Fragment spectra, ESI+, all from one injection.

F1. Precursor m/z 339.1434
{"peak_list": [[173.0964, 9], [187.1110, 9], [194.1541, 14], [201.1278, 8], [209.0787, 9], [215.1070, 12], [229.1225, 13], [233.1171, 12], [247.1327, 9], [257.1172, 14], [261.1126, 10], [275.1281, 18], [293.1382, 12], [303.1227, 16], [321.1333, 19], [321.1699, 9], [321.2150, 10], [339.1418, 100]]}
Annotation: Not annotated. Observed at 5.1 min.

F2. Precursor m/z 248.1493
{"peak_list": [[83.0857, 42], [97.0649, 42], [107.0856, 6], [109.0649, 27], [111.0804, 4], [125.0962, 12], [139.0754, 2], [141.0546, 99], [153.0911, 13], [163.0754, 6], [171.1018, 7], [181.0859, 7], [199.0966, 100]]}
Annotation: C11H22NO5+; most likely C11H18O5 as [M+NH4]+. No structure assigned. Observed at 4.7 min.
Peak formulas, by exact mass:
199.0966 = C10H15O4+ (CH7NO lost)
181.0859 = C10H13O3+ (CH9NO2 lost)
171.1018 = C9H15O3+ (C2H7NO2 lost)
163.0754 = C10H11O2+ (CH11NO3 lost)
153.0911 = C9H13O2+ (C2H9NO3 lost)
125.0962 = C8H13O+
109.0649 = C7H9O+
107.0856 = C8H11+
97.0649 = C6H9O+
83.0857 = C6H11+

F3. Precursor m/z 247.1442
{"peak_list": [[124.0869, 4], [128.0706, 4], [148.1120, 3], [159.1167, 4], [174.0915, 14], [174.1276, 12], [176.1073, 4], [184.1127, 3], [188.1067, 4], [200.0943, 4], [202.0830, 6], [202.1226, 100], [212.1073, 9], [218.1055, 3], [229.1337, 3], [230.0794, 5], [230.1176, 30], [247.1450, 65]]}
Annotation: Composition C14H19N2O2+; not identified further. Observed at 5.0 min.
Peak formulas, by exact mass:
247.1450 = C14H19N2O2+ precursor
230.1176 = C14H16NO2+ (NH3 lost)
212.1073 = C14H14NO+ (H2O + NH3 lost)
202.1226 = C13H16NO+ (CH3NO lost)
188.1067 = C12H14NO+ (C2H5NO lost)
174.1276 = C12H16N+ (C2H3NO2 lost)
174.0915 = C11H12NO+ (C3H7NO lost)
128.0706 = C6H10NO2+

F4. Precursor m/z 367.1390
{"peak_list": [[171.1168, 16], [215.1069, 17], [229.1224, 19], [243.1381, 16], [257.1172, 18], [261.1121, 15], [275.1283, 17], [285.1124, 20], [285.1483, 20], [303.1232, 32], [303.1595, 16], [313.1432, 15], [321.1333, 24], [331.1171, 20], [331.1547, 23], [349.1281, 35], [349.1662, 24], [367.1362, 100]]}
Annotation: No confident match or formula. Observed at 5.0 min.

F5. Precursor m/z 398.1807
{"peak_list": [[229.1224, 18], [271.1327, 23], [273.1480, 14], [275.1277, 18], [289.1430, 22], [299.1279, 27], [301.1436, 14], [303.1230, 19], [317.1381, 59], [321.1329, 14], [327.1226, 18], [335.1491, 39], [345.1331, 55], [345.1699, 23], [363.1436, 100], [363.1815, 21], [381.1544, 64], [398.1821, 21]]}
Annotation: Composition C19H28NO8+; not identified further. Observed at 5.0 min.
Peak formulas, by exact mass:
398.1821 = C19H28NO8+ precursor
381.1544 = C19H25O8+ (NH3 lost)
363.1436 = C19H23O7+ (H2O + NH3 lost)
345.1331 = C19H21O6+ (2 H2O + NH3 lost)
335.1491 = C18H23O6+ (CH5NO2 lost)
327.1226 = C19H19O5+ (H9NO3 lost)
321.1329 = C17H21O6+ (C2H7NO2 lost)
317.1381 = C18H21O5+ (CH7NO3 lost)
303.1230 = C17H19O5+ (C2H9NO3 lost)
301.1436 = C18H21O4+ (CH7NO4 lost)
299.1279 = C18H19O4+ (CH9NO4 lost)
289.1430 = C17H21O4+
275.1277 = C16H19O4+
273.1480 = C17H21O3+
271.1327 = C17H19O3+
229.1224 = C15H17O2+

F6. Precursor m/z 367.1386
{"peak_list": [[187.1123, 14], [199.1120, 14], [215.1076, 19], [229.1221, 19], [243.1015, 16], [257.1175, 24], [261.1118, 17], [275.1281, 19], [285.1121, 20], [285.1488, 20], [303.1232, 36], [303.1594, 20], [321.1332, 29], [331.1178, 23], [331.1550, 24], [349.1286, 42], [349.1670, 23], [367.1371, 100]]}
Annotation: C18H23O8+; most likely C18H22O8 as [M+H]+. No structure assigned. Observed at 4.8 min.
Peak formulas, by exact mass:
367.1371 = C18H23O8+ precursor
349.1286 = C18H21O7+ (H2O lost)
331.1178 = C18H19O6+ (2 H2O lost)
321.1332 = C17H21O6+ (CH2O2 lost)
303.1232 = C17H19O5+ (CH2O2 + H2O lost)
285.1121 = C17H17O4+ (CH6O4 lost)
275.1281 = C16H19O4+ (C2H4O4 lost)
261.1118 = C15H17O4+
257.1175 = C16H17O3+
243.1015 = C15H15O3+
229.1221 = C15H17O2+
215.1076 = C14H15O2+
199.1120 = C14H15O+
187.1123 = C13H15O+

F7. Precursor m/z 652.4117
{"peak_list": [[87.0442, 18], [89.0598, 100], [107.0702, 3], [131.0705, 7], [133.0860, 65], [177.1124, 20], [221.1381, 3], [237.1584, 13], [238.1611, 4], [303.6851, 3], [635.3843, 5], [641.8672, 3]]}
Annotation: Level 3: C28H58O15 | [M+NH4]+ | HO-PEG14-OH or isomer | OCCOCCOCCOCCOCCOCCOCCOCCOCCOCCOCCOCCOCCOCCO. Observed at 4.8 min.
Peak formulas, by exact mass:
221.1381 = C10H21O5+
177.1124 = C8H17O4+
133.0860 = C6H13O3+
131.0705 = C6H11O3+
89.0598 = C4H9O2+
87.0442 = C4H7O2+

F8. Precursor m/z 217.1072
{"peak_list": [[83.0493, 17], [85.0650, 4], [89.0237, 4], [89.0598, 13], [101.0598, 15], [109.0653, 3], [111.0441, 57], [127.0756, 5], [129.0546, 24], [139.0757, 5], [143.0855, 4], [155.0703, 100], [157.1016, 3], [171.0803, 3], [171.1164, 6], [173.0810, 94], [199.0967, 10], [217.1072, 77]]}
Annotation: Composition C10H17O5+; not identified further. Observed at 4.7 min.
Peak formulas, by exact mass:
217.1072 = C10H17O5+ precursor
199.0967 = C10H15O4+ (H2O lost)
173.0810 = C8H13O4+ (C2H4O lost)
155.0703 = C8H11O3+ (C2H6O2 lost)
139.0757 = C8H11O2+ (C2H6O3 lost)
129.0546 = C6H9O3+ (C4H8O2 lost)
127.0756 = C7H11O2+ (C3H6O3 lost)
111.0441 = C6H7O2+
101.0598 = C5H9O2+
89.0598 = C4H9O2+
89.0237 = C3H5O3+
85.0650 = C5H9O+
83.0493 = C5H7O+

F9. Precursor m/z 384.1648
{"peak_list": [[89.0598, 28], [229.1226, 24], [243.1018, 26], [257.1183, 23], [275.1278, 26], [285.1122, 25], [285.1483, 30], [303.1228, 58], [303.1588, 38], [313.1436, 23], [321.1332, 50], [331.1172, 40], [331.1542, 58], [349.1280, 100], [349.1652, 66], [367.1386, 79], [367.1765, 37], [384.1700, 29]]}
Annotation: C18H26NO8+; most likely C18H22O8 as [M+NH4]+. No structure assigned. Observed at 5.1 min.
Peak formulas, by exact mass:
384.1700 = C18H26NO8+ precursor
367.1386 = C18H23O8+ (NH3 lost)
349.1280 = C18H21O7+ (H2O + NH3 lost)
331.1172 = C18H19O6+ (2 H2O + NH3 lost)
321.1332 = C17H21O6+ (CH5NO2 lost)
303.1228 = C17H19O5+ (CH7NO3 lost)
285.1122 = C17H17O4+ (CH9NO4 lost)
275.1278 = C16H19O4+
257.1183 = C16H17O3+
243.1018 = C15H15O3+
229.1226 = C15H17O2+
89.0598 = C4H9O2+

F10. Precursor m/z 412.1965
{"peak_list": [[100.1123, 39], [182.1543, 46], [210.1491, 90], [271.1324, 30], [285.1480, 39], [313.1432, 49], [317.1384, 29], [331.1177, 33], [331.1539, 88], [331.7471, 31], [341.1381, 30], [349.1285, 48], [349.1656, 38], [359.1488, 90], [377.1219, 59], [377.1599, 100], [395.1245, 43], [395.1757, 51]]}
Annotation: Composition C20H30NO8+; not identified further. Observed at 5.1 min.
Peak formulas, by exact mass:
377.1599 = C20H25O7+ (H2O + NH3 lost)
359.1488 = C20H23O6+ (2 H2O + NH3 lost)
349.1656 = C19H25O6+ (CH5NO2 lost)
349.1285 = C18H21O7+ (C2H9NO lost)
341.1381 = C20H21O5+ (H9NO3 lost)
331.1539 = C19H23O5+ (CH7NO3 lost)
331.1177 = C18H19O6+ (C2H11NO2 lost)
317.1384 = C18H21O5+ (C2H9NO3 lost)
313.1432 = C19H21O4+ (CH9NO4 lost)
285.1480 = C18H21O3+
271.1324 = C17H19O3+
210.1491 = C12H20NO2+
182.1543 = C11H20NO+

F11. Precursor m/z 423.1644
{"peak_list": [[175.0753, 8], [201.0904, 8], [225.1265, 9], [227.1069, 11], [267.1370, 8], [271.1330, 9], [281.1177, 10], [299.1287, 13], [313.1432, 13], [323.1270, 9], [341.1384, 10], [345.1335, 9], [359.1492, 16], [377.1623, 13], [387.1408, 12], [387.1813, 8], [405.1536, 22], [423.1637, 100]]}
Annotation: C21H27O9+; most likely C21H26O9 as [M+H]+. No structure assigned. Observed at 5.1 min.
Peak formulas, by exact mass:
423.1637 = C21H27O9+ precursor
405.1536 = C21H25O8+ (H2O lost)
359.1492 = C20H23O6+ (CH2O2 + H2O lost)
345.1335 = C19H21O6+ (C2H6O3 lost)
341.1384 = C20H21O5+ (CH6O4 lost)
313.1432 = C19H21O4+
299.1287 = C18H19O4+
281.1177 = C18H17O3+
271.1330 = C17H19O3+
227.1069 = C15H15O2+
201.0904 = C13H13O2+
175.0753 = C11H11O2+

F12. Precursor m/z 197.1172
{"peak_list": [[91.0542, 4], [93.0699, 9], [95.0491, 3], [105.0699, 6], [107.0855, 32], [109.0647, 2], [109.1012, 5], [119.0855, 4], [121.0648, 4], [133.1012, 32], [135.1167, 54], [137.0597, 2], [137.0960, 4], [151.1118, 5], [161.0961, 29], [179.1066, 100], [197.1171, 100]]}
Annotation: Loliolide, C11H16O3, [M+H]+, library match (level 2). SMILES CC1(C)CC(O)CC2(C)OC(=O)C=C12. Belongs to Organoheterocyclic compounds > Benzofurans. Observed at 5.0 min.
Peak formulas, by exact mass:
197.1171 = C11H17O3+ precursor
179.1066 = C11H15O2+ (H2O lost)
161.0961 = C11H13O+ (2 H2O lost)
151.1118 = C10H15O+ (CH2O2 lost)
137.0960 = C9H13O+ (C2H4O2 lost)
137.0597 = C8H9O2+ (C3H8O lost)
135.1167 = C10H15+ (CH2O3 lost)
133.1012 = C10H13+ (CH2O2 + H2O lost)
121.0648 = C8H9O+ (C3H8O2 lost)
119.0855 = C9H11+ (C2H6O3 lost)
109.1012 = C8H13+ (C3H4O3 lost)
109.0647 = C7H9O+ (C4H8O2 lost)
107.0855 = C8H11+ (C3H6O3 lost)
105.0699 = C8H9+ (C3H8O3 lost)
95.0491 = C6H7O+
93.0699 = C7H9+
91.0542 = C7H7+

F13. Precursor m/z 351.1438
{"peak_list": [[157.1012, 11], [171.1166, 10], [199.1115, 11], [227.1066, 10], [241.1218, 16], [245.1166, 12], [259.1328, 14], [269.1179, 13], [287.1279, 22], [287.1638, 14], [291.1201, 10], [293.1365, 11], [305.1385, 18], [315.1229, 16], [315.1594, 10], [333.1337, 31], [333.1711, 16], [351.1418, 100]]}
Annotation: No confident match or formula. Observed at 5.2 min.

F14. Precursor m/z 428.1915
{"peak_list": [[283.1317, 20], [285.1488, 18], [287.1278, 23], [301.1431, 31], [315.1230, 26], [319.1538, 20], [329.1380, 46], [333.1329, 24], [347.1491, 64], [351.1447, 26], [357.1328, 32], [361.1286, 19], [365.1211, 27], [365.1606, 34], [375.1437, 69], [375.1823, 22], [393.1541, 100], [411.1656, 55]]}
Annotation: C20H30NO9+; most likely C20H26O9 as [M+NH4]+. No structure assigned. Observed at 5.2 min.
Peak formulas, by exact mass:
411.1656 = C20H27O9+ (NH3 lost)
393.1541 = C20H25O8+ (H2O + NH3 lost)
375.1437 = C20H23O7+ (2 H2O + NH3 lost)
365.1606 = C19H25O7+ (CH5NO2 lost)
361.1286 = C19H21O7+ (CH9NO2 lost)
357.1328 = C20H21O6+ (H9NO3 lost)
351.1447 = C18H23O7+ (C2H7NO2 lost)
347.1491 = C19H23O6+ (CH7NO3 lost)
333.1329 = C18H21O6+ (C2H9NO3 lost)
329.1380 = C19H21O5+ (CH9NO4 lost)
319.1538 = C18H23O5+
315.1230 = C18H19O5+
301.1431 = C18H21O4+
287.1278 = C17H19O4+
285.1488 = C18H21O3+

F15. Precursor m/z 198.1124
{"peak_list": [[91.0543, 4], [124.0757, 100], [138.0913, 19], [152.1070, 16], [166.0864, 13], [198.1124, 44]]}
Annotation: C10H16NO3+; most likely C10H15NO3 as [M+H]+. No structure assigned. Observed at 5.0 min.
Peak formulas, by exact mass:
198.1124 = C10H16NO3+ precursor
166.0864 = C9H12NO2+ (CH4O lost)
152.1070 = C9H14NO+ (CH2O2 lost)
138.0913 = C8H12NO+ (C2H4O2 lost)
124.0757 = C7H10NO+ (C3H6O2 lost)
91.0543 = C7H7+

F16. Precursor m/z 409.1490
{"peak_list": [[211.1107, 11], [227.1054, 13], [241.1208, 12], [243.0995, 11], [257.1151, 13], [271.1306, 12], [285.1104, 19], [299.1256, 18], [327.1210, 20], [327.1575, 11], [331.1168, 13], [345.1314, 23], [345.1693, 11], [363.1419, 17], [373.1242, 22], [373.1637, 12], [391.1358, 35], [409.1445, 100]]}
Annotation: Unassigned. Observed at 4.9 min.

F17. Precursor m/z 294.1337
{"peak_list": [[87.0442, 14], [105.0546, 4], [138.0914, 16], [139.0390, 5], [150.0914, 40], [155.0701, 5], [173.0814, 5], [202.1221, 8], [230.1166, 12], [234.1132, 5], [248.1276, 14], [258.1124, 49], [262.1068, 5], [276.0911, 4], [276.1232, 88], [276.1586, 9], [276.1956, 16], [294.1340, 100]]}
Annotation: C15H20NO5+; most likely C15H19NO5 as [M+H]+. No structure assigned. Observed at 5.0 min.
Peak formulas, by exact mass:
294.1340 = C15H20NO5+ precursor
276.1232 = C15H18NO4+ (H2O lost)
262.1068 = C14H16NO4+ (CH4O lost)
258.1124 = C15H16NO3+ (2 H2O lost)
248.1276 = C14H18NO3+ (CH2O2 lost)
234.1132 = C13H16NO3+ (C2H4O2 lost)
202.1221 = C13H16NO+ (C2H4O4 lost)
173.0814 = C8H13O4+
155.0701 = C8H11O3+
150.0914 = C9H12NO+
139.0390 = C7H7O3+
138.0914 = C8H12NO+
105.0546 = C4H9O3+
87.0442 = C4H7O2+

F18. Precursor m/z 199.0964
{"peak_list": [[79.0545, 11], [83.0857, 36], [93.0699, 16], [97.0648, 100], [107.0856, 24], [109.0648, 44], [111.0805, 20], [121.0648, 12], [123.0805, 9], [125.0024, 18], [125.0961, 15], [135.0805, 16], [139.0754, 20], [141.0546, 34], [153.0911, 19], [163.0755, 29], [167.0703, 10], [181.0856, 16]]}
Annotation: Composition C10H15O4+; not identified further. Observed at 4.8 min.
Peak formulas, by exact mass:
181.0856 = C10H13O3+ (H2O lost)
167.0703 = C9H11O3+ (CH4O lost)
163.0755 = C10H11O2+ (2 H2O lost)
153.0911 = C9H13O2+ (CH2O2 lost)
141.0546 = C7H9O3+ (C3H6O lost)
139.0754 = C8H11O2+ (C2H4O2 lost)
135.0805 = C9H11O+ (CH2O2 + H2O lost)
125.0961 = C8H13O+ (C2H2O3 lost)
121.0648 = C8H9O+ (C2H6O3 lost)
111.0805 = C7H11O+ (C3H4O3 lost)
109.0648 = C7H9O+ (C3H6O3 lost)
107.0856 = C8H11+ (C2H4O4 lost)
97.0648 = C6H9O+
93.0699 = C7H9+
83.0857 = C6H11+
79.0545 = C6H7+

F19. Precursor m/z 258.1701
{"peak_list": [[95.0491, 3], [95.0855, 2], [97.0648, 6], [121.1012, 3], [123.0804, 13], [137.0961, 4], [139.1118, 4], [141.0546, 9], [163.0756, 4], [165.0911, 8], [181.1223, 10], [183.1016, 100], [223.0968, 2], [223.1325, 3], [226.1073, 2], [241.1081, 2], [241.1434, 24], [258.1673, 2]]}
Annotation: Composition C13H24NO4+; not identified further. Observed at 5.0 min.
Peak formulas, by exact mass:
258.1673 = C13H24NO4+ precursor
241.1434 = C13H21O4+ (NH3 lost)
183.1016 = C10H15O3+ (C3H9NO lost)
181.1223 = C11H17O2+ (C2H7NO2 lost)
165.0911 = C10H13O2+ (C3H11NO2 lost)
141.0546 = C7H9O3+
139.1118 = C9H15O+
137.0961 = C9H13O+
97.0648 = C6H9O+

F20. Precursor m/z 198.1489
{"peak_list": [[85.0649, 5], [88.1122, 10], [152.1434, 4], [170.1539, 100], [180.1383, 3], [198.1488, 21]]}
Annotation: Composition C11H20NO2+; not identified further. Observed at 4.8 min.
Peak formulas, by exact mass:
198.1488 = C11H20NO2+ precursor
170.1539 = C10H20NO+ (CO lost)
152.1434 = C10H18N+ (CH2O2 lost)
88.1122 = C5H14N+
85.0649 = C5H9O+

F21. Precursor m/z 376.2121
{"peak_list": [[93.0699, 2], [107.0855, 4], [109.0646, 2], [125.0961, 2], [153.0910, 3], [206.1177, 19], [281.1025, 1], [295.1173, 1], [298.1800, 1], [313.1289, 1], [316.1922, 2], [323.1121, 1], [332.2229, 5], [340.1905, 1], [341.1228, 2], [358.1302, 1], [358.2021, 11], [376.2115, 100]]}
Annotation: Composition C21H30NO5+; not identified further. Observed at 5.0 min.
Peak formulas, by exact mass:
376.2115 = C21H30NO5+ precursor
358.2021 = C21H28NO4+ (H2O lost)
340.1905 = C21H26NO3+ (2 H2O lost)
332.2229 = C20H30NO3+ (CO2 lost)
298.1800 = C19H24NO2+ (C2H6O3 lost)
206.1177 = C12H16NO2+
153.0910 = C9H13O2+
125.0961 = C8H13O+
109.0646 = C7H9O+
107.0855 = C8H11+
93.0699 = C7H9+

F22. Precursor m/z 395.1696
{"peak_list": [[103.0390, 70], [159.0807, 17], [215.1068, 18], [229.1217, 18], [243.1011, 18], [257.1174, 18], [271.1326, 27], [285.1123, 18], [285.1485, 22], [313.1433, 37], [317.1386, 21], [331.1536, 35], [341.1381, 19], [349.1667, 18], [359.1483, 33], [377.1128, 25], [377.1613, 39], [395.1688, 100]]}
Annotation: C20H27O8+; most likely C20H26O8 as [M+H]+. No structure assigned. Observed at 5.2 min.
Peak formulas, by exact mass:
395.1688 = C20H27O8+ precursor
359.1483 = C20H23O6+ (2 H2O lost)
341.1381 = C20H21O5+ (3 H2O lost)
331.1536 = C19H23O5+ (CH2O2 + H2O lost)
317.1386 = C18H21O5+ (C2H6O3 lost)
313.1433 = C19H21O4+ (CH6O4 lost)
285.1485 = C18H21O3+
285.1123 = C17H17O4+
271.1326 = C17H19O3+
257.1174 = C16H17O3+
243.1011 = C15H15O3+
229.1217 = C15H17O2+
215.1068 = C14H15O2+
159.0807 = C11H11O+
103.0390 = C4H7O3+

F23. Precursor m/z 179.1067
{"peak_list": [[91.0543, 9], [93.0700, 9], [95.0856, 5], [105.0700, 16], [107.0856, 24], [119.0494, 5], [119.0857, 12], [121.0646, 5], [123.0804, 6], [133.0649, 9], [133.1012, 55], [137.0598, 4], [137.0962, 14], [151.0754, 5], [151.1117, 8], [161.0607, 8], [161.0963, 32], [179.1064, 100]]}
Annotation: Composition C11H15O2+; not identified further. Observed at 5.0 min.
Peak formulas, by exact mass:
179.1064 = C11H15O2+ precursor
161.0963 = C11H13O+ (H2O lost)
151.1117 = C10H15O+ (CO lost)
151.0754 = C9H11O2+ (C2H4 lost)
137.0962 = C9H13O+ (C2H2O lost)
137.0598 = C8H9O2+ (C3H6 lost)
133.1012 = C10H13+ (CH2O2 lost)
133.0649 = C9H9O+ (C2H6O lost)
121.0646 = C8H9O+ (C3H6O lost)
119.0857 = C9H11+ (C2H4O2 lost)
119.0494 = C8H7O+ (C3H8O lost)
107.0856 = C8H11+ (C3H4O2 lost)
105.0700 = C8H9+ (C3H6O2 lost)
95.0856 = C7H11+ (C4H4O2 lost)
93.0700 = C7H9+ (C4H6O2 lost)
91.0543 = C7H7+ (C4H8O2 lost)

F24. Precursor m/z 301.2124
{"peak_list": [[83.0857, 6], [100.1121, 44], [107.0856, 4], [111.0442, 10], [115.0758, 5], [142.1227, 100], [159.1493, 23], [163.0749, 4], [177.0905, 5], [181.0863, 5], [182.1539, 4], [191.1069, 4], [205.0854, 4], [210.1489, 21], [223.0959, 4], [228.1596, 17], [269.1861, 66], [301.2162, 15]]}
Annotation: C15H29N2O4+; most likely C15H28N2O4 as [M+H]+. No structure assigned. Class: Fatty Acyls. Observed at 4.9 min.
Peak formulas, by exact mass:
269.1861 = C14H25N2O3+ (CH4O lost)
228.1596 = C12H22NO3+ (C3H7NO lost)
210.1489 = C12H20NO2+ (C3H9NO2 lost)
191.1069 = C12H15O2+
182.1539 = C11H20NO+
159.1493 = C8H19N2O+
142.1227 = C8H16NO+
115.0758 = C6H11O2+
111.0442 = C6H7O2+
100.1121 = C6H14N+
83.0857 = C6H11+
Possible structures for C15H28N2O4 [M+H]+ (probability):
6% CC(=O)NCCCCCCNC(=O)CCCCCC(=O)O (in silico)
6% COC(=O)CCCCC(=O)NCCCCCCNC(C)=O (in silico)
88% none of these

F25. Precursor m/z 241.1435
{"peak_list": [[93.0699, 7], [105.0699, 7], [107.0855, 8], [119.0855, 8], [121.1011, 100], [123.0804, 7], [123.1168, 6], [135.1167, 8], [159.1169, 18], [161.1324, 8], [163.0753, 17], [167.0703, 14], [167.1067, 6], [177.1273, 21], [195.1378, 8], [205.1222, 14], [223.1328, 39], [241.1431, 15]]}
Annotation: Composition C13H21O4+; not identified further. Observed at 5.1 min.
Peak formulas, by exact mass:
241.1431 = C13H21O4+ precursor
223.1328 = C13H19O3+ (H2O lost)
205.1222 = C13H17O2+ (2 H2O lost)
195.1378 = C12H19O2+ (CH2O2 lost)
177.1273 = C12H17O+ (CH2O2 + H2O lost)
167.1067 = C10H15O2+ (C3H6O2 lost)
167.0703 = C9H11O3+ (C4H10O lost)
163.0753 = C10H11O2+ (C3H10O2 lost)
161.1324 = C12H17+ (CH4O4 lost)
159.1169 = C12H15+ (CH6O4 lost)
135.1167 = C10H15+
123.1168 = C9H15+
121.1011 = C9H13+
119.0855 = C9H11+
107.0855 = C8H11+
105.0699 = C8H9+
93.0699 = C7H9+

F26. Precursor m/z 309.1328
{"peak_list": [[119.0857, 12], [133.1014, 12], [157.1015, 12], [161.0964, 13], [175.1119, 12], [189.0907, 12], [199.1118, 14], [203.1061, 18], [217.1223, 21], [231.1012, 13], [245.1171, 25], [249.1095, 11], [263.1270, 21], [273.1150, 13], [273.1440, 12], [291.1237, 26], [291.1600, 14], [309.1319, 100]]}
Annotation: C16H21O6+; most likely C16H20O6 as [M+H]+. No structure assigned. Observed at 5.2 min.
Peak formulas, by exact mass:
309.1319 = C16H21O6+ precursor
291.1237 = C16H19O5+ (H2O lost)
245.1171 = C15H17O3+ (CH2O2 + H2O lost)
231.1012 = C14H15O3+ (C2H6O3 lost)
217.1223 = C14H17O2+ (C2H4O4 lost)
203.1061 = C13H15O2+
199.1118 = C14H15O+
189.0907 = C12H13O2+
175.1119 = C12H15O+
161.0964 = C11H13O+
157.1015 = C12H13+
133.1014 = C10H13+
119.0857 = C9H11+

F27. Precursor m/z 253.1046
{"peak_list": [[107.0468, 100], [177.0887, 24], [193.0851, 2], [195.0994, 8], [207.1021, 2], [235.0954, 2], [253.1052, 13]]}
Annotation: C11H18NaO5+; most likely C11H18O5 as [M+Na]+. No structure assigned. This ion alone may not settle the call. Observed at 4.7 min.
Peak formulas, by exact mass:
253.1052 = C11H18NaO5+ precursor
195.0994 = C9H16NaO3+ (C2H2O2 lost)
177.0887 = C9H14NaO2+ (C2H4O3 lost)
107.0468 = C5H8NaO+

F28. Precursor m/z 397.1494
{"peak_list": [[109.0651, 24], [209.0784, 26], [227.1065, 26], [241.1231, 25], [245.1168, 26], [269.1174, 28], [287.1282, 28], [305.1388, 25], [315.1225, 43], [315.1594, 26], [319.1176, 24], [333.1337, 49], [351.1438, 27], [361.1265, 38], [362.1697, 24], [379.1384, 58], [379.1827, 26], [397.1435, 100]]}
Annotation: Not annotated. Observed at 4.9 min.

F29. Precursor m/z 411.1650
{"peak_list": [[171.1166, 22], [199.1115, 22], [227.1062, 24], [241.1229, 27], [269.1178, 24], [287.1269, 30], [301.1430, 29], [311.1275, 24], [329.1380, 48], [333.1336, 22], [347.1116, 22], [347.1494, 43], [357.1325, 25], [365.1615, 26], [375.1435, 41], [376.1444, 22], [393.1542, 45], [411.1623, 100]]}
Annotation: No confident match or formula. Observed at 5.0 min.

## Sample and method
Source given for the study: environmental samples
Instrument: Q Exactive
This injection: extract: PPL solid-phase extraction, methanol eluate; setting: dark incubation experiment; material: seawater dissolved organic matter extract
Data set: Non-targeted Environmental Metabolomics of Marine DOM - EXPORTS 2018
